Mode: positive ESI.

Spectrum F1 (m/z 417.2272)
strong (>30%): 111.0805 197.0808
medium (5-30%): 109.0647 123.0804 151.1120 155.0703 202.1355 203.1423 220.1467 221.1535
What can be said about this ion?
Peaks explained: 221.1535 C14H21O2+, 197.0808 C10H13O4+, 155.0703 C8H11O3+, 151.1120 C10H15O+, 123.0804 C8H11O+, 111.0805 C7H11O+. Ion formula C24H33O6+; adduct and structure open. Estimated probability 1.00. RT = 378 s.
Structure candidates, most likely first: Penicyrone B, COc1c(C)c(C(C)(O)C=C(C)C(O)C(C)=CC2(C)OC(C)C3(C)OC23)oc(=O)c1C as [M+H-H2O]+, p=30%; Verrucosidin, COc1c(C)c(C2(C)OC2C(C)=CC(C)=CC2(C)OC(C)C3(C)OC23)oc(=O)c1C as [M+H]+, p=23%; Verrucosidinol, COc1c(C)c(C(C)(O)C(O)C(C)=CC(C)=CC2(C)OC(C)C3(C)OC23)oc(=O)c1C as [M+H-H2O]+, p=17%; Methyl norpenicyrone, COc1cc(=O)oc(C(C)(O)C=C(C)C(OC)C(C)=CC2(C)OC(C)C3(C)OC23)c1C as [M+H-H2O]+, p=6%; something else, p=24%

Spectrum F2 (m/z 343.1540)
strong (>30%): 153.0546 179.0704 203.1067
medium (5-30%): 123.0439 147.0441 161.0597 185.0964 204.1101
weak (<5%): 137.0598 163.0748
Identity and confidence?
Peaks explained: 203.1067 C13H15O2+, 179.0704 C10H11O3+, 153.0546 C8H9O3+, 123.0439 C7H7O2+. Ion formula C20H23O5+; adduct and structure open. Estimated probability 1.00. RT = 379 s

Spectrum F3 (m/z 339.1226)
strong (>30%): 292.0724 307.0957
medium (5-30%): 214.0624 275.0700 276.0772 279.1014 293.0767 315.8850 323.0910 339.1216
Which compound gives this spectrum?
C20H18O5, [M+H]+: Terphenyllin or an isomer (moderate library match). COc1cc(-c2ccc(O)cc2)c(OC)c(O)c1-c1ccc(O)cc1. RT = 380 s

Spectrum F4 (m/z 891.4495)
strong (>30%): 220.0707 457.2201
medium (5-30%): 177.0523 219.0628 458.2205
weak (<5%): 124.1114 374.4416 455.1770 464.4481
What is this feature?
Fragments: 219.0628 C10H12NaO4+, 177.0523 C8H10NaO3+. Ion formula C48H68NaO14+; adduct and structure open. Estimated probability 1.00. RT = 380 s

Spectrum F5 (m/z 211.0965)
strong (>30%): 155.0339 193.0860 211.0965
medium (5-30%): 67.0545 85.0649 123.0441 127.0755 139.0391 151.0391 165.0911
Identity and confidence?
The precursor loses H2O (water) to 193.0860, C4H8 (butene) to 155.0339, C4H8O2 (C4H8O2) to 123.0441. Formula C11H14O4, ion [M+H]+. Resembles phlorisovalerophenone (CC(C)CC(=O)c1c(O)cc(O)cc1O) but not peak for peak; possibly an isomer. RT = 382 s

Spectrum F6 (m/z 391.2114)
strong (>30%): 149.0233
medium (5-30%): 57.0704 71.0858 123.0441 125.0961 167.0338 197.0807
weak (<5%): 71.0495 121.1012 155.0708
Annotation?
Peaks explained: 149.0233 C8H5O3+, 125.0961 C8H13O+, 123.0441 C7H7O2+. Ion formula C22H31O6+; adduct and structure open. Estimated probability 0.99. RT = 383 s

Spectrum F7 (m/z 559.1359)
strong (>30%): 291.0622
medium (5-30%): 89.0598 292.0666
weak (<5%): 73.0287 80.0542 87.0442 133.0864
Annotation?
Ion formula C32H24NaO8+; adduct and structure open. Estimated probability 0.94. RT = 389 s

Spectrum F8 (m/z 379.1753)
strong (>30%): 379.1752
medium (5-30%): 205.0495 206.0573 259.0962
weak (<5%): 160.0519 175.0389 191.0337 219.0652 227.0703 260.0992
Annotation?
Peaks explained: 259.0962 C15H15O4+, 205.0495 C11H9O4+, 191.0337 C10H7O4+. Tentative: [2,3-dihydroxy-1-(7-methoxy-2-oxochromen-6-yl)-3-methylbutyl] 3-methylbutanoate [IIN-based: Match] (C20H26O7, [M+H]+), COc1cc2oc(=O)ccc2cc1C(OC(=O)CC(C)C)C(O)C(C)(C)O, or a close isomer. The spectrum does not separate it from [1,3-dihydroxy-1-(7-methoxy-2-oxochromen-6-yl)-3-methylbutan-2-yl] 3-methylbutanoate (COc1cc2oc(=O)ccc2cc1C(O)C(OC(=O)CC(C)C)C(C)(C)O). RT = 391 s

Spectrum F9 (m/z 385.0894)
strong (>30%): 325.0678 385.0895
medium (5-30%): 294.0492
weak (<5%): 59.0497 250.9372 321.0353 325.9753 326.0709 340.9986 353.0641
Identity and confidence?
Fragments: 353.0641 C17H14NaO7+, 325.0678 C16H14NaO6+. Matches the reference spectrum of methyl asterrate. Formula C18H18O8, ion [M+Na]+, structure COc1cc(O)cc(C(=O)OC)c1Oc1cc(C)cc(O)c1C(=O)OC. A positional isomer or stereoisomer could give the same spectrum. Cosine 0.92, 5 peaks. RT = 395 s

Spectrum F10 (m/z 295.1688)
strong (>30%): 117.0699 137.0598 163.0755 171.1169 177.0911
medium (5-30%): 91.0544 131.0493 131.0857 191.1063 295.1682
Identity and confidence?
Assigned ions: 177.0911 C11H13O2+, 171.1169 C13H15+, 163.0755 C10H11O2+, 137.0598 C8H9O2+. Ion formula C20H23O2+; adduct and structure open. Estimated probability 1.00. RT = 398 s.
Structure candidates, most likely first: COc1cc(CCC(O)CC=CCc2ccccc2)ccc1O as [M+H-H2O]+ (in silico), p=13%; 1-(4-hydroxy-3-methoxyphenyl)-7-phenylheptane-3,5-diol, COc1cc(CCC(O)CC(O)CCc2ccccc2)ccc1O as [M+H-2H2O]+, p=6%; something else, p=81%

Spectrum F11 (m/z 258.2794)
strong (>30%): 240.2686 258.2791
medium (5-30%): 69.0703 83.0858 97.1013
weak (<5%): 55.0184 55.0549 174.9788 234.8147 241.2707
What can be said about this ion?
Peaks explained: 240.2686 C16H34N+, 83.0858 C6H11+, 69.0703 C5H9+. C16H36NO+; most likely C16H35NO as [M+H]+. No structure assigned. Estimated probability 0.98. RT = 403 s.
Structure candidates for C16H35NO [M+H]+, most likely first: 1-aminohexadecan-2-ol, CCCCCCCCCCCCCCC(O)CN, p=22%; CCCCCCCCCCCCC(O)CCCN (in silico), p=3%; something else, p=75%

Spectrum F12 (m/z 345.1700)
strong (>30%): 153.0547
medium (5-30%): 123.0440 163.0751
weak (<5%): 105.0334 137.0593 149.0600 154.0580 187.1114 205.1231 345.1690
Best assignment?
Ion formula C20H25O5+; adduct and structure open. Estimated probability 1.00. RT = 403 s

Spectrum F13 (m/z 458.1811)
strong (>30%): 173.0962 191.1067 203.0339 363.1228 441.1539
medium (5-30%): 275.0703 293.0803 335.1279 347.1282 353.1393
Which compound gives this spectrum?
Putatively Butyrolactone III (C24H24O8, [M+NH4]+): COC(=O)C1(Cc2ccc(O)c(CC3OC3(C)C)c2)OC(=O)C(O)=C1c1ccc(O)cc1 Stereochemistry is not determined. RT = 406 s

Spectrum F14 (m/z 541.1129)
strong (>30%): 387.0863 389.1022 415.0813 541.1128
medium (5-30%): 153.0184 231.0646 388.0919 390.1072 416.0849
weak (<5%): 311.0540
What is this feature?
Main product ions: 415.0813 C24H15O7+, 389.1022 C23H17O6+, 387.0863 C23H15O6+. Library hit: Volkensiflavone; C30H20O10; [M+H]+; O=C1c2c(O)cc(O)cc2OC(c2ccc(O)cc2)C1c1c(O)cc(O)c2c(=O)cc(-c3ccc(O)cc3)oc12. No standard was run, so an isomer is possible. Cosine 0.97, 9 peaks. RT = 407 s

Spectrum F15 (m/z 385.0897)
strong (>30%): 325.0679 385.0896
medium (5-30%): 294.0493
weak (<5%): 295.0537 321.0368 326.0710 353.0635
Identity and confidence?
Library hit: methyl asterrate; C18H18O8; [M+Na]+; COC(=O)c1cc(O)cc(OC)c1Oc1cc(C)cc(O)c1C(=O)OC. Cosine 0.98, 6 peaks. RT = 416 s

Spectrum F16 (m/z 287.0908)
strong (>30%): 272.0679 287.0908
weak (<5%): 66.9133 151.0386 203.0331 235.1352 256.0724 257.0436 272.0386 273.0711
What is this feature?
Ion formula C16H15O5+; adduct and structure open. Possibly formed in the source. Estimated probability 1.00. RT = 418 s

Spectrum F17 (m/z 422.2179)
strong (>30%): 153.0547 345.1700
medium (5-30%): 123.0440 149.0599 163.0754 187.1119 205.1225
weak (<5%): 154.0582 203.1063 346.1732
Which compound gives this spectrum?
Fragment formulas: 345.1700 C20H25O5+, 205.1225 C13H17O2+, 187.1119 C13H15O+, 163.0754 C10H11O2+, 153.0547 C8H9O3+, 123.0440 C7H7O2+. [M+NH4]+ of [1-(3,4-dihydroxy-5-methoxyphenyl)-7-(3,4-dihydroxyphenyl)heptan-3-yl] acetate (C22H28O7); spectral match. COc1cc(CCC(CCCCc2ccc(O)c(O)c2)OC(C)=O)cc(O)c1O. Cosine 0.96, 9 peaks. RT = 420 s

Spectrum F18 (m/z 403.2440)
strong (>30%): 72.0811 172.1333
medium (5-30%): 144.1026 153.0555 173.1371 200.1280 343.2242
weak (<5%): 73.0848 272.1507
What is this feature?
Fragments: 172.1333 C9H18NO2+, 72.0811 C4H10N+. C19H35N2O7+; most likely C19H34N2O7 as [M+H]+. No structure assigned. Class: Peptidomimetics. Estimated probability 0.95. RT = 422 s

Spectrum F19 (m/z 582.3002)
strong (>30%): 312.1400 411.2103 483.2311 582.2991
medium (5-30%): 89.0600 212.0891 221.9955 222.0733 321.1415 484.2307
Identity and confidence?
Main product ions: 483.2311 C21H36N2NaO9+, 411.2103 C18H32N2NaO7+, 321.1415 C14H22N2NaO5+, 222.0733 C9H13NNaO4+, 212.0891 C8H15NNaO4+. Level 2: C26H45N3O10 | [M+Na]+ | CC(O)C(=O)NC(C(=O)OC(C(=O)NC(C(=O)OC(C)C(=O)NC(C(=O)O)C(C)C)C(C)C)C(C)C)C(C)C. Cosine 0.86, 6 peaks. RT = 423 s

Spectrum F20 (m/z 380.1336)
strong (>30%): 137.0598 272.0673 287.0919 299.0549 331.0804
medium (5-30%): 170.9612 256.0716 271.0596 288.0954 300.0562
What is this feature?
Fragment formulas: 331.0804 C17H15O7+, 299.0549 C16H11O6+, 287.0919 C16H15O5+, 271.0596 C15H11O5+. Tentative: methyl asterrate (C18H18O8, [M+NH4]+), COC(=O)c1cc(O)cc(OC)c1Oc1cc(C)cc(O)c1C(=O)OC, or a close isomer. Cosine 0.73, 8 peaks. RT = 424 s

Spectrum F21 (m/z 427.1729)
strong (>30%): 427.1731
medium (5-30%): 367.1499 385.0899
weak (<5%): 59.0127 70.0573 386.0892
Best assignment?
Fragments: 367.1499 C20H24NaO5+, 59.0127 C2H3O2+. C22H28NaO7+; most likely C22H28O7 as [M+Na]+. No structure assigned. Estimated probability 0.97. RT = 426 s

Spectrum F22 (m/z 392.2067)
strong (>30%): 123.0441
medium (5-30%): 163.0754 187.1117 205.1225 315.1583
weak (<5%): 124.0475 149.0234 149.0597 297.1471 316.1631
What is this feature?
Assigned ions: 205.1225 C13H17O2+, 187.1117 C13H15O+, 163.0754 C10H11O2+, 123.0441 C7H7O2+. Level 2: 1,7-bis(3,4-dihydroxyphenyl)heptan-3-yl acetate | C21H26O6 | [M+NH4]+ | c1cc(CCC(CCCCc2ccc(O)c(O)c2)OC(C)=O)cc(O)c1O. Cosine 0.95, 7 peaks. RT = 428 s

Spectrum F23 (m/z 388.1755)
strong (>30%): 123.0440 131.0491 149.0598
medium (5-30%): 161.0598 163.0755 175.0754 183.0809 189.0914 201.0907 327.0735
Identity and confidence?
Main product ions: 149.0598 C9H9O2+, 131.0491 C9H7O+, 123.0440 C7H7O2+. C21H26NO6+; most likely C21H22O6 as [M+NH4]+. No structure assigned. Estimated probability 0.96. RT = 430 s

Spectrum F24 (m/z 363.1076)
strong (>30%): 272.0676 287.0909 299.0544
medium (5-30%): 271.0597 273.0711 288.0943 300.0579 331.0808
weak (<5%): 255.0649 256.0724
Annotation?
Peaks explained: 299.0544 C16H11O6+, 287.0909 C16H15O5+. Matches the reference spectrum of methyl asterrate. Formula C18H18O8, ion [M+H]+, structure COC(=O)c1cc(O)cc(OC)c1Oc1cc(C)cc(O)c1C(=O)OC. RT = 432 s

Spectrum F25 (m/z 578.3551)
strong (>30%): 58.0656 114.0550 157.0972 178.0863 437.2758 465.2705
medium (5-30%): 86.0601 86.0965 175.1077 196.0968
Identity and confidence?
Fragment formulas: 437.2758 C22H37N4O5+, 178.0863 C10H12NO2+, 114.0550 C5H8NO2+. [M+H]+, C29H47N5O7, C1CC2C(=O)NC(C(C)CC)C(=O)N(C)C(C(C)C)C(=O)N(C)C(C)C(=O)NCCC(=O)OC(CC=C)C(=O)N2C1, destruxin A [level 2] Regioisomers cannot be ruled out by MS2. RT = 432 s

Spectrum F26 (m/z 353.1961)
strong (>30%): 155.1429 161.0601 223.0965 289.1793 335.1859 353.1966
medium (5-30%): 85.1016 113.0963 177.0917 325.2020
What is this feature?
Assigned ions: 289.1793 C18H25O3+, 223.0965 C12H15O4+, 155.1429 C10H19O+. Ion formula C19H29O6+; adduct and structure open. Estimated probability 0.98. RT = 432 s

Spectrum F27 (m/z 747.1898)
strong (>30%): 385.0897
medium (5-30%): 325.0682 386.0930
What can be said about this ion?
Fragments: 385.0897 C18H18NaO8+, 325.0682 C16H14NaO6+. Ion formula C36H36NaO16+; adduct and structure open. Estimated probability 0.99. RT = 433 s

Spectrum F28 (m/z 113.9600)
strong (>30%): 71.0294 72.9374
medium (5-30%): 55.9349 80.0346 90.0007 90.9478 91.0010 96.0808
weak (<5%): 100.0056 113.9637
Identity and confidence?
Not annotated. RT = 433 s

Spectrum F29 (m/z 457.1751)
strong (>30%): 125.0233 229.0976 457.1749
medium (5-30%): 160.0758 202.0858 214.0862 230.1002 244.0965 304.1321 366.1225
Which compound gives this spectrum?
Fragments: 229.0976 C13H13N2O2+, 160.0758 C10H10NO+, 125.0233 C6H5O3+. C27H25N2O5+; most likely C27H24N2O5 as [M+H]+. No structure assigned. Estimated probability 0.95. RT = 445 s.
Structure candidates for C27H24N2O5 [M+H]+, most likely first: Aspernigrin B, COc1cc(C(Cc2ccccc2)n2cc(C(N)=O)c(=O)cc2Cc2ccccc2)oc(=O)c1, p=70%; something else, p=30%

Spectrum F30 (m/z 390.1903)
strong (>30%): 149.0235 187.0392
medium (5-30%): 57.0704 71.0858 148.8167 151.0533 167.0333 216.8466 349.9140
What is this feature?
Assigned ions: 187.0392 C11H7O3+, 149.0235 C8H5O3+, 71.0858 C5H11+. Ion formula C21H28NO6+; adduct and structure open. Estimated probability 0.95. RT = 450 s

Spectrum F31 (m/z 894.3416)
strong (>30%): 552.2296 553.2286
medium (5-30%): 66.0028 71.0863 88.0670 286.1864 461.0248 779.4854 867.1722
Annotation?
Not annotated. RT = 453 s

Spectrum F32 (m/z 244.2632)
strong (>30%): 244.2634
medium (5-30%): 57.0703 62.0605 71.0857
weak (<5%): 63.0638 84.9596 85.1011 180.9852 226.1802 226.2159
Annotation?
Fragment formulas: 85.1011 C6H13+, 71.0857 C5H11+, 62.0605 C2H8NO+, 57.0703 C4H9+. C15H34NO+; most likely C15H33NO as [M+H]+. No structure assigned. Estimated probability 0.96. RT = 459 s.
Structure candidates for C15H33NO [M+H]+, most likely first: 2-(tridecan-2-ylamino)ethanol, CCCCCCCCCCCC(C)NCCO, p=15%; something else, p=85%

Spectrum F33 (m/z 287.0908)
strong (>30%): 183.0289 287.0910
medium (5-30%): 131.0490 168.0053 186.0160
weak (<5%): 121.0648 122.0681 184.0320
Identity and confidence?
Peaks explained: 183.0289 C8H7O5+, 131.0490 C9H7O+, 121.0648 C8H9O+. C16H15O5+; most likely C16H14O5 as [M+H]+. No structure assigned. Estimated probability 0.98. RT = 461 s

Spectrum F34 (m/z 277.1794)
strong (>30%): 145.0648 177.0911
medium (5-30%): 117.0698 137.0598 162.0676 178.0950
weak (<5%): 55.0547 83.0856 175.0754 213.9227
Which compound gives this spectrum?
Assigned ions: 177.0911 C11H13O2+, 145.0648 C10H9O+, 137.0598 C8H9O2+. 6-Gingerol, C17H26O4, [M+H-H2O]+, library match (level 2). SMILES c1(OC)cc(CCC(=O)CC(O)CCCCC)ccc1O No standard was run, so an isomer is possible. RT = 462 s

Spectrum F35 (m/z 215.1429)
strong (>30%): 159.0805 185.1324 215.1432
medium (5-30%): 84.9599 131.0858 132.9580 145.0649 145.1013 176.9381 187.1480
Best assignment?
Peaks explained: 187.1480 C14H19+, 185.1324 C14H17+, 159.0805 C11H11O+, 131.0858 C10H11+. Ion formula C15H19O+; adduct and structure open. Estimated probability 1.00. RT = 464 s

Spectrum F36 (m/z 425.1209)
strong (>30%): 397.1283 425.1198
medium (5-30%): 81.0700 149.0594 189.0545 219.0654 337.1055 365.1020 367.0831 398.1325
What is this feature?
Fragment formulas: 397.1283 C22H21O7+, 337.1055 C20H17O5+, 219.0654 C12H11O4+. Ion formula C23H21O8+; adduct and structure open. Estimated probability 1.00. RT = 468 s

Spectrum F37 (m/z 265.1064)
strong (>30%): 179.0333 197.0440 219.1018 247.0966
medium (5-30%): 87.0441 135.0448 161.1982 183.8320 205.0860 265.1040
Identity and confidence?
Main product ions: 247.0966 C14H15O4+, 219.1018 C13H15O3+. C14H17O5+; most likely C14H16O5 as [M+H]+. No structure assigned. Estimated probability 0.90. RT = 468 s.
Structure candidates for C14H16O5 [M+H]+, most likely first: Oxosorbicillinol (tautomer), CC=CC=CC(O)=C1C(=O)C(C)(O)C(=O)C(C)=C1O, p=20%; something else, p=80%

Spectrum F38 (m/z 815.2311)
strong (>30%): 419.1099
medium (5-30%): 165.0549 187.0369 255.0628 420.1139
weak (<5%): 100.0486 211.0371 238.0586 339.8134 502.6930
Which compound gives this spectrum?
Peaks explained: 419.1099 C22H20NaO7+, 255.0628 C13H12NaO4+, 187.0369 C9H8NaO3+, 165.0549 C9H9O3+. Ion formula C44H40NaO14+; adduct and structure open. Estimated probability 1.00. RT = 475 s

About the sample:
Acquired on: Q-Exactive plus
Method: MS1 resolution 17K, TOP8
Run type: standard
Material: NIH standard mixture
Dose: concentration level 2
Dataset: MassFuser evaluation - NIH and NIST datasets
